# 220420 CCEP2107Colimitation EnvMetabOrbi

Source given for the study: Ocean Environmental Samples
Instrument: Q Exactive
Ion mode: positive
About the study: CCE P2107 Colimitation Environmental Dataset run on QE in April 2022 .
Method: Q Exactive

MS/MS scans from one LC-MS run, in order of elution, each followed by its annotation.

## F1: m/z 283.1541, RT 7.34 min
223.1331: 100 C13H19O3+ (C2H4O2 lost); 179.1068: 59 C11H15O2+; 151.1119: 19 C10H15O+; 209.0810: 14 C11H13O4+ (C4H10O lost); 265.1434: 14 C15H21O4+ (H2O lost); 283.1536: 13 C15H23O5+ precursor; 227.0914: 9 C11H15O5+ (C4H8 lost); 109.0649: 9 C7H9O+; 205.1226: 9 C13H17O2+ (C2H6O3 lost); 223.0968: 7 C12H15O4+ (C3H8O lost)
Result: Likely formula C15H22O5 ([M+H]+, ion C15H23O5+). Estimated probability 0.94.

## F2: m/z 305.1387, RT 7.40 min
121.0649: 100 C8H9O+; 287.1026: 82; 269.0924: 78; 185.0962: 63 C13H13O+; 287.1646: 53; 305.1400: 44 C17H21O5+ precursor; 93.0701: 41 C7H9+; 227.1069: 38 C15H15O2+ (C2H6O3 lost); 213.0909: 36 C14H13O2+ (C3H8O3 lost); 157.1014: 35 C12H13+
Result: Ion formula C17H21O5+; adduct and structure open. Estimated probability 0.99.
Structure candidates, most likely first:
- C=C1C(=O)OC2C(O)C(C)C3C(OC)CC(=O)C3(C)C(C=O)C12 as [M+H-H2O]+: 0.08
- Bigelovin, C=C1C(=O)OC2CC(C)C3C=CC(=O)C3(C)C(OC(C)=O)C12 as [M+H]+: 0.04
- other: 0.88

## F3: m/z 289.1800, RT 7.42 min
149.0963: 100 C10H13O+; 289.1806: 31 C18H25O3+ precursor; 231.1383: 31 C15H19O2+ (C3H6O lost); 271.1700: 18 C18H23O2+ (H2O lost); 213.1277: 17 C15H17O+ (C3H8O2 lost); 135.0806: 17 C9H11O+; 83.0494: 9 C5H7O+; 177.0912: 8 C11H13O2+; 173.0964: 7 C12H13O+; 187.1119: 7 C13H15O+
Result: Ion formula C18H25O3+; adduct and structure open. Estimated probability 1.00.

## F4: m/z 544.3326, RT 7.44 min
129.0911: 100 C7H13O2+; 117.0548: 54 C5H9O3+; 183.1380: 38 C11H19O2+; 141.0911: 36 C8H13O2+; 89.0599: 33 C4H9O2+; 133.0863: 23 C6H13O3+; 109.0650: 21 C7H9O+; 97.0648: 19 C6H9O+; 149.0965: 17 C10H13O+; 95.0493: 17 C6H7O+
Result: Likely formula C24H46O12 ([M+NH4]+, ion C24H50NO12+). Estimated probability 0.92.

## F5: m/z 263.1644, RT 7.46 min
263.1643: 100 C16H23O3+ precursor; 147.0805: 11 C10H11O+; 245.1538: 11 C16H21O2+ (H2O lost); 161.0961: 10 C11H13O+; 203.1431: 9 C14H19O+ (C2H4O2 lost); 189.0908: 9 C12H13O2+ (C4H10O lost); 207.1016: 8 C12H15O3+ (C4H8 lost); 117.0547: 7 C5H9O3+; 119.0856: 7 C9H11+; 133.1012: 6 C10H13+
Result: Ion formula C16H23O3+; adduct and structure open. Estimated probability 1.00.

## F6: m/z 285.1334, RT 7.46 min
225.1122: 100 C12H17O4+ (C2H4O2 lost); 179.0704: 97 C10H11O3+; 253.1072: 73 C13H17O5+ (CH4O lost); 193.0860: 36 C11H13O3+ (C3H8O3 lost); 221.0810: 34 C12H13O4+ (C2H8O2 lost); 151.0755: 21 C9H11O2+; 239.0911: 21 C12H15O5+ (C2H6O lost); 165.0912: 15 C10H13O2+; 147.0805: 13 C10H11O+; 149.0962: 13 C10H13O+
Result: Likely formula C14H20O6 ([M+H]+, ion C14H21O6+). Estimated probability 0.99.

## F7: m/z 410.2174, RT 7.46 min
375.1801: 100 C21H27O6+ (H2O + NH3 lost); 393.1914: 76 C21H29O7+ (NH3 lost); 361.1651: 54 C20H25O6+ (CH7NO lost); 347.1855: 53 C20H27O5+ (CH5NO2 lost); 315.1591: 52 C19H23O4+ (C2H9NO3 lost); 329.1749: 51 C20H25O4+ (CH7NO3 lost); 343.1546: 49 C20H23O5+ (CH9NO2 lost); 357.1693: 45 C21H25O5+ (2 H2O + NH3 lost); 393.1522: 44; 333.1702: 38 C19H25O5+ (C2H7NO2 lost)
Result: Likely formula C21H28O7 ([M+NH4]+, ion C21H32NO7+). Estimated probability 0.96.

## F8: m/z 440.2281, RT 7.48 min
405.1908: 100 C22H29O7+ (H2O + NH3 lost); 373.1648: 68 C21H25O6+ (CH9NO2 lost); 391.1756: 65 C21H27O7+ (CH7NO lost); 345.1699: 63 C20H25O5+ (C2H9NO3 lost); 423.2067: 55; 327.1594: 53 C20H23O4+; 359.1856: 45 C21H27O5+ (CH7NO3 lost); 387.1805: 42 C22H27O6+ (2 H2O + NH3 lost); 377.1995: 42; 313.1433: 41 C19H21O4+
Result: Likely formula C22H30O8 ([M+NH4]+, ion C22H34NO8+). Estimated probability 0.98.

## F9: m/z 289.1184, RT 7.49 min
289.1180: 100 C15H17N2O4+ precursor; 271.1074: 28 C15H15N2O3+ (H2O lost); 213.1276: 17; 243.1127: 17 C14H15N2O2+ (CH2O2 lost); 231.1381: 16; 271.1696: 15; 229.1217: 12; 187.1116: 9 C13H15O+; 243.1384: 8; 99.0442: 8 C5H7O2+
Result: Likely formula C15H16N2O4 ([M+H]+, ion C15H17N2O4+). Estimated probability 0.94.

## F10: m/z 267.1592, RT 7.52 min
235.1331: 100 C14H19O3+ (CH4O lost); 267.1593: 100 C15H23O4+ precursor; 207.1381: 99 C13H19O2+ (C2H4O2 lost); 217.1226: 59 C14H17O2+ (CH6O2 lost); 193.1224: 39 C12H17O2+ (C3H6O2 lost); 133.1013: 38 C10H13+; 189.1275: 30 C13H17O+ (C2H6O3 lost); 97.0649: 27 C6H9O+; 151.1119: 18 C10H15O+; 93.0700: 14 C7H9+
Result: Ion formula C15H23O4+; adduct and structure open. Estimated probability 1.00.

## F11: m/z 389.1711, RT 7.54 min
287.1393: 100 C16H19N2O3+; 255.1131: 87 C15H15N2O2+; 283.1080: 50 C16H15N2O3+; 361.1761: 39 C19H25N2O5+ (CO lost); 329.1496: 36 C18H21N2O4+ (C2H4O2 lost); 389.1657: 27; 315.1340: 24 C17H19N2O4+ (C3H6O2 lost); 227.1186: 16 C14H15N2O+; 357.1440: 13 C19H21N2O5+ (CH4O lost); 213.1030: 7 C13H13N2O+
Result: Likely formula C20H24N2O6 ([M+H]+, ion C20H25N2O6+). Estimated probability 0.90.

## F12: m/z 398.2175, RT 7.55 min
363.1804: 100 C20H27O6+ (H2O + NH3 lost); 104.1071: 72; 381.1915: 64 C20H29O7+ (NH3 lost); 349.1651: 64 C19H25O6+ (CH7NO lost); 303.1593: 54 C18H23O4+ (C2H9NO3 lost); 345.1696: 51 C20H25O5+ (2 H2O + NH3 lost); 331.1544: 51 C19H23O5+ (CH9NO2 lost); 317.1750: 49 C19H25O4+ (CH7NO3 lost); 285.1487: 46 C18H21O3+; 335.1858: 42 C19H27O5+ (CH5NO2 lost)
Result: Ion formula C20H32NO7+; adduct and structure open. Estimated probability 1.00.

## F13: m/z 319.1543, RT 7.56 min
319.1543: 100 C18H23O5+ precursor; 95.0492: 65 C6H7O+; 301.1448: 48; 259.1335: 45 C16H19O3+ (C2H4O2 lost); 241.1226: 40 C16H17O2+ (C2H6O3 lost); 119.0857: 38 C9H11+; 301.1803: 38; 213.1277: 35 C15H17O+; 273.1489: 33 C17H21O3+ (CH2O2 lost); 107.0857: 31 C8H11+
Result: Ion formula C18H23O5+; adduct and structure open. Estimated probability 1.00.

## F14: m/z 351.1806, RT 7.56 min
125.0963: 100 C8H13O+; 333.1699: 88 C19H25O5+ (H2O lost); 351.1805: 83 C19H27O6+ precursor; 273.1489: 80 C17H21O3+ (C2H6O3 lost); 316.1625: 73; 319.1547: 73 C18H23O5+ (CH4O lost); 334.1727: 69; 157.1223: 60 C9H17O2+; 287.1642: 58 C18H23O3+ (CH2O2 + H2O lost); 301.1437: 55 C18H21O4+ (CH6O2 lost)
Result: Ion formula C19H27O6+; adduct and structure open. Estimated probability 1.00.

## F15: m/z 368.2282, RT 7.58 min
157.1225: 100 C9H17O2+; 125.0962: 67 C8H13O+; 141.0911: 56 C8H13O2+; 97.1013: 38 C7H13+; 117.0547: 33 C5H9O3+; 333.1696: 18; 351.1804: 14; 89.0598: 12 C4H9O2+; 169.1225: 12 C10H17O2+; 305.1747: 10
Result: Likely formula C16H30O8 ([M+NH4]+, ion C16H34NO8+). Estimated probability 0.90.

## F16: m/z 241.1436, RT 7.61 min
223.1331: 100 C13H19O3+ (H2O lost); 127.1119: 26 C8H15O+; 126.1041: 19; 163.1119: 15 C11H15O+ (C2H6O3 lost); 97.0285: 11 C5H5O2+; 191.1069: 9 C12H15O2+ (CH6O2 lost); 241.1437: 9 C13H21O4+ precursor; 177.1276: 8 C12H17O+ (CH2O2 + H2O lost); 135.1170: 7 C10H15+; 115.0391: 7 C5H7O3+
Result: Likely formula C13H20O4 ([M+H]+, ion C13H21O4+). Estimated probability 0.98.

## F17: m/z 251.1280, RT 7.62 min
173.0963: 100 C12H13O+ (C2H6O3 lost); 191.1069: 91 C12H15O2+ (C2H4O2 lost); 251.1279: 72 C14H19O4+ precursor; 145.1013: 59; 149.0963: 54 C10H13O+; 201.0912: 37 C13H13O2+ (CH6O2 lost); 233.1176: 37 C14H17O3+ (H2O lost); 219.1016: 35 C13H15O3+ (CH4O lost); 163.1119: 35 C11H15O+ (C3H4O3 lost); 193.0861: 33 C11H13O3+ (C3H6O lost)
Result: Ion formula C14H19O4+; adduct and structure open. Estimated probability 1.00.

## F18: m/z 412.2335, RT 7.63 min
141.0911: 100 C8H13O2+; 157.1225: 92 C9H17O2+; 125.0963: 79 C8H13O+; 117.0547: 61 C5H9O3+; 183.1381: 60 C11H19O2+; 377.1969: 42 C21H29O6+ (H2O + NH3 lost); 97.1013: 42 C7H13+; 377.1584: 40; 345.1701: 38 C20H25O5+ (CH9NO2 lost); 89.0599: 37 C4H9O2+
Result: Likely formula C21H30O7 ([M+NH4]+, ion C21H34NO7+). Estimated probability 0.95.

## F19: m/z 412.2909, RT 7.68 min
157.1226: 100 C9H17O2+; 125.0963: 66 C8H13O+; 97.1013: 36 C7H13+; 169.1225: 23 C10H17O2+; 133.0861: 18 C6H13O3+; 89.0599: 16 C4H9O2+; 239.1488: 12 C10H23O6+; 377.1970: 11; 363.1435: 10; 345.1703: 10
Result: Likely formula C19H38O8 ([M+NH4]+, ion C19H42NO8+). Class: Fatty Acyls. Estimated probability 0.99.

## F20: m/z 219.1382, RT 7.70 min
173.1327: 100 C13H17+ (CH2O2 lost); 219.1382: 87 C14H19O2+ precursor; 145.1014: 32; 131.0857: 27 C10H11+ (C4H8O2 lost); 149.0600: 16 C9H9O2+ (C5H10 lost); 201.0912: 15; 191.1431: 14 C13H19O+ (CO lost); 159.0806: 12 C11H11O+ (C3H8O lost); 119.0858: 9 C9H11+; 159.1171: 9 C12H15+ (C2H4O2 lost)
Result: Ion formula C14H19O2+; adduct and structure open. Estimated probability 1.00.

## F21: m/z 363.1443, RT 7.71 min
345.1333: 100 C19H21O6+ (H2O lost); 363.1436: 43 C19H23O7+ precursor; 331.1207: 41; 345.1709: 33; 285.1123: 30 C17H17O4+ (C2H6O3 lost); 285.1485: 27 C18H21O3+ (CH2O4 lost); 225.0916: 26 C15H13O2+; 239.1073: 24 C16H15O2+; 267.1021: 21 C17H15O3+ (C2H8O4 lost); 143.0703: 21 C7H11O3+
Result: Likely formula C19H22O7 ([M+H]+, ion C19H23O7+). Estimated probability 0.93.

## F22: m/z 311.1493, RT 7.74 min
205.0863: 100 C12H13O3+; 251.1279: 50 C14H19O4+ (C2H4O2 lost); 177.0913: 40 C11H13O2+; 219.1021: 38 C13H15O3+ (C3H8O3 lost); 191.1069: 35 C12H15O2+; 247.0966: 34 C14H15O4+ (C2H8O2 lost); 279.1231: 33 C15H19O5+ (CH4O lost); 173.0965: 29 C12H13O+; 209.1172: 24 C12H17O3+; 233.1175: 24 C14H17O3+ (C2H6O3 lost)
Result: Likely formula C16H22O6 ([M+H]+, ion C16H23O6+). Estimated probability 0.96.
Structure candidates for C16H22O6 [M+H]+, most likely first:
- COC(=O)CCc1oc(CCCC(C)=O)c(C)c1C(=O)OC: 0.13
- trimethyl 6,7-dimethylidenecyclooctane-1,1,4-tricarboxylate, C=C1CC(C(=O)OC)CCC(C(=O)OC)(C(=O)OC)CC1=C: 0.03
- other: 0.84

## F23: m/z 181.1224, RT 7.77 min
181.1225: 100 C11H17O2+ precursor; 135.1169: 22 C10H15+ (CH2O2 lost); 163.1119: 17 C11H15O+ (H2O lost); 107.0856: 11 C8H11+ (C3H6O2 lost); 121.1013: 7 C9H13+ (C2H4O2 lost); 95.0856: 6 C7H11+ (C4H6O2 lost); 145.1013: 5; 93.0700: 4 C7H9+ (C4H8O2 lost); 139.0755: 4 C8H11O2+ (C3H6 lost); 123.0805: 2 C8H11O+ (C3H6O lost)
Result: [M+H]+ of Dihydroactinidiolide (C11H16O2); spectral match. CC1(C)CCCC2(C)OC(=O)C=C12. Compound class: Organoheterocyclic compounds > Benzofurans.

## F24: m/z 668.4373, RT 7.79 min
668.4383: 100 C36H62NO10+ precursor; 136.1123: 75 C9H14N+; 196.1335: 73 C11H18NO2+; 88.0394: 33 C3H6NO2+; 107.0858: 19 C8H11+; 119.0857: 16 C9H11+; 650.4244: 16; 121.1014: 13 C9H13+; 298.2017: 13 C16H28NO4+; 133.1011: 12 C10H13+
Result: Ion formula C36H62NO10+; adduct and structure open. Estimated probability 0.92.

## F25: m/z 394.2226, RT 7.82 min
345.1701: 100 C20H25O5+ (CH7NO lost); 377.1965: 47 C21H29O6+ (NH3 lost); 359.1857: 38 C21H27O5+ (H2O + NH3 lost); 165.0549: 26 C9H9O3+; 299.1643: 21 C19H23O3+ (C2H9NO3 lost); 331.1908: 21 C20H27O4+ (CH5NO2 lost); 207.0653: 18 C11H11O4+; 377.1578: 17; 327.1592: 16 C20H23O4+ (CH9NO2 lost); 341.1752: 15 C21H25O4+ (2 H2O + NH3 lost)
Result: Likely formula C21H28O6 ([M+NH4]+, ion C21H32NO6+). Estimated probability 1.00.

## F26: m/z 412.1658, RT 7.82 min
412.1657: 100 C25H22N3O3+ precursor; 278.1290: 72 C17H16N3O+ from *Nc1ncc(-c2ccc(O)cc2)nc1Cc1ccccc1; 107.0492: 39 C7H7O+ hydroxybenzyl; 200.0819: 13 C11H10N3O+; 288.1132: 10 C18H14N3O+; 261.1023: 7 C17H13N2O+ from *c1ncc(-c2ccc(O)cc2)nc1Cc1ccccc1; 91.0543: 4 C7H7+ benzyl/tropylium; 394.1551: 3 C25H20N3O2+ (H2O lost); 345.1700: 2; 173.0711: 2
Result: [M+H]+ of Coelenteramide (C25H21N3O3); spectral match. c1cc(-c2cnc(NC(=O)Cc3ccc(O)cc3)c(Cc3ccccc3)n2)ccc1O. (Benzenoids > Benzene and substituted derivatives)

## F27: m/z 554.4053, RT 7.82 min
554.4059: 100 C31H56NO7+ precursor; 536.3951: 29 C31H54NO6+ (H2O lost); 518.3852: 19 C31H52NO5+ (2 H2O lost); 156.1023: 16 C8H14NO2+; 312.2170: 12 C17H30NO4+; 95.0856: 12 C7H11+; 238.1806: 10 C14H24NO2+; 444.3477: 10 C28H46NO3+; 294.2068: 8 C17H28NO3+; 462.3587: 8 C28H48NO4+ (C3H8O3 lost)
Result: Likely formula C31H55NO7 ([M+H]+, ion C31H56NO7+). Estimated probability 0.87.

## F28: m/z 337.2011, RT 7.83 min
337.2012: 100 C19H29O5+ precursor; 235.1331: 91 C14H19O3+; 151.0755: 35 C9H11O2+; 97.0285: 25 C5H5O2+; 207.1381: 16 C13H19O2+; 189.1275: 12 C13H17O+; 305.1751: 11 C18H25O4+ (CH4O lost); 217.1226: 7 C14H17O2+; 178.0864: 7; 319.1909: 7 C19H27O4+ (H2O lost)
Result: Likely formula C19H28O5 ([M+H]+, ion C19H29O5+). Estimated probability 0.83.

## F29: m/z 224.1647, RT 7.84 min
224.1646: 100 C13H22NO2+ precursor; 206.1540: 69 C13H20NO+ (H2O lost); 164.1071: 22 C10H14NO+ (C3H8O lost); 178.1227: 4 C11H16NO+ (C2H6O lost); 152.1071: 4 C9H14NO+ (C4H8O lost); 163.0993: 3; 150.0914: 3 C9H12NO+ (C4H10O lost); 136.0757: 2; 180.1384: 1; 178.1587: 1
Result: Likely formula C13H21NO2 ([M+H]+, ion C13H22NO2+). Estimated probability 0.86.

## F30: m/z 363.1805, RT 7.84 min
363.1797: 100 C20H27O6+ precursor; 345.1699: 75 C20H25O5+ (H2O lost); 285.1488: 56 C18H21O3+ (C2H6O3 lost); 299.1646: 49 C19H23O3+ (CH2O2 + H2O lost); 271.1694: 45 C18H23O2+ (C2H4O4 lost); 331.1546: 43 C19H23O5+ (CH4O lost); 303.1594: 36 C18H23O4+ (C2H4O2 lost); 317.1754: 36 C19H25O4+ (CH2O2 lost); 346.1710: 34; 327.1595: 33 C20H23O4+ (2 H2O lost)
Result: Ion formula C20H27O6+; adduct and structure open. Estimated probability 1.00.

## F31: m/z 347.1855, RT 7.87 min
347.1849: 100 C20H27O5+ precursor; 191.0704: 75 C11H11O3+; 329.1746: 48 C20H25O4+ (H2O lost); 301.1799: 22 C19H25O3+ (CH2O2 lost); 269.1542: 22 C18H21O2+ (C2H6O3 lost); 287.1642: 21 C18H23O3+ (C2H4O2 lost); 283.1695: 21 C19H23O2+ (CH2O2 + H2O lost); 315.1596: 21 C19H23O4+ (CH4O lost); 107.0856: 19 C8H11+; 157.1014: 18 C12H13+
Result: Ion formula C20H27O5+; adduct and structure open. Estimated probability 1.00.

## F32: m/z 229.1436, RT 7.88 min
211.1331: 100 C12H19O3+ (H2O lost); 151.1119: 35 C10H15O+ (C2H6O3 lost); 133.1013: 28 C10H13+ (C2H8O4 lost); 123.1169: 18 C9H15+; 109.1013: 16 C8H13+; 161.0963: 15 C11H13O+ (CH8O3 lost); 169.1225: 14 C10H17O2+ (C2H4O2 lost); 229.1432: 13 C12H21O4+ precursor; 107.0857: 11 C8H11+; 193.1225: 11 C12H17O2+ (2 H2O lost)
Result: Likely formula C12H20O4 ([M+H]+, ion C12H21O4+). Estimated probability 0.99.

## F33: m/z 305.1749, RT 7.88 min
305.1749: 100 C18H25O4+ precursor; 247.1332: 43 C15H19O3+ (C3H6O lost); 287.1643: 38 C18H23O3+ (H2O lost); 149.0598: 26 C9H9O2+; 151.0755: 24 C9H11O2+; 205.1226: 24 C13H17O2+; 245.1535: 23 C16H21O2+ (C2H4O2 lost); 231.1377: 22 C15H19O2+ (C3H6O2 lost); 163.0754: 22 C10H11O2+; 175.0757: 21 C11H11O2+
Result: Ion formula C18H25O4+; adduct and structure open. Estimated probability 1.00.

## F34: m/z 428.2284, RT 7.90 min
379.1752: 100 C20H27O7+ (CH7NO lost); 393.1933: 94; 361.1648: 74 C20H25O6+ (CH9NO2 lost); 333.1699: 73 C19H25O5+ (C2H9NO3 lost); 301.1437: 60 C18H21O4+; 315.1591: 58 C19H23O4+; 255.1389: 45; 343.1547: 43 C20H23O5+ (CH11NO3 lost); 273.1488: 42; 319.1546: 41 C18H23O5+
Result: Likely formula C21H30O8 ([M+NH4]+, ion C21H34NO8+). Estimated probability 0.95.

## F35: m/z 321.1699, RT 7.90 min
321.1695: 100 C18H25O5+ precursor; 303.1593: 59 C18H23O4+ (H2O lost); 261.1490: 42 C16H21O3+ (C2H4O2 lost); 243.1383: 38 C16H19O2+ (C2H6O3 lost); 275.1645: 37 C17H23O3+ (CH2O2 lost); 257.1542: 28 C17H21O2+ (CH2O2 + H2O lost); 289.1443: 26 C17H21O4+ (CH4O lost); 201.1276: 26 C14H17O+; 107.0857: 26 C8H11+; 173.0967: 25 C12H13O+
Result: Ion formula C18H25O5+; adduct and structure open. Estimated probability 1.00.

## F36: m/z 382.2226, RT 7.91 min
347.1855: 100 C20H27O5+ (H2O + NH3 lost); 365.1967: 53 C20H29O6+ (NH3 lost); 169.1224: 51 C10H17O2+; 301.1797: 26 C19H25O3+ (CH7NO3 lost); 273.1849: 20 C18H25O2+; 319.1909: 19 C19H27O4+ (CH5NO2 lost); 291.1953: 18 C18H27O3+ (C2H5NO3 lost); 117.0547: 15 C5H9O3+; 197.1535: 12 C12H21O2+; 147.1169: 10 C11H15+
Result: Likely formula C20H28O6 ([M+NH4]+, ion C20H32NO6+). Estimated probability 0.97.

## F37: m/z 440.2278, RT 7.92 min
405.1906: 100 C22H29O7+ (H2O + NH3 lost); 391.1764: 83 C21H27O7+ (CH7NO lost); 183.1380: 82 C11H19O2+; 117.0547: 79 C5H9O3+; 373.1647: 75 C21H25O6+ (CH9NO2 lost); 345.1698: 65 C20H25O5+ (C2H9NO3 lost); 423.2046: 48; 327.1589: 48 C20H23O4+; 363.1808: 44 C20H27O6+ (C2H7NO2 lost); 387.1769: 40
Result: Likely formula C22H30O8 ([M+NH4]+, ion C22H34NO8+). Estimated probability 0.98.

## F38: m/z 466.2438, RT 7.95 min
431.2058: 100 C24H31O7+ (H2O + NH3 lost); 417.1984: 58; 449.2222: 57; 413.1934: 52; 371.1859: 51 C22H27O5+ (C2H9NO3 lost); 399.1820: 45; 403.2154: 39; 353.1754: 38 C22H25O4+; 385.2022: 37 C23H29O5+ (CH7NO3 lost); 119.0857: 35 C9H11+
Result: Likely formula C24H32O8 ([M+NH4]+, ion C24H36NO8+). Estimated probability 0.97.
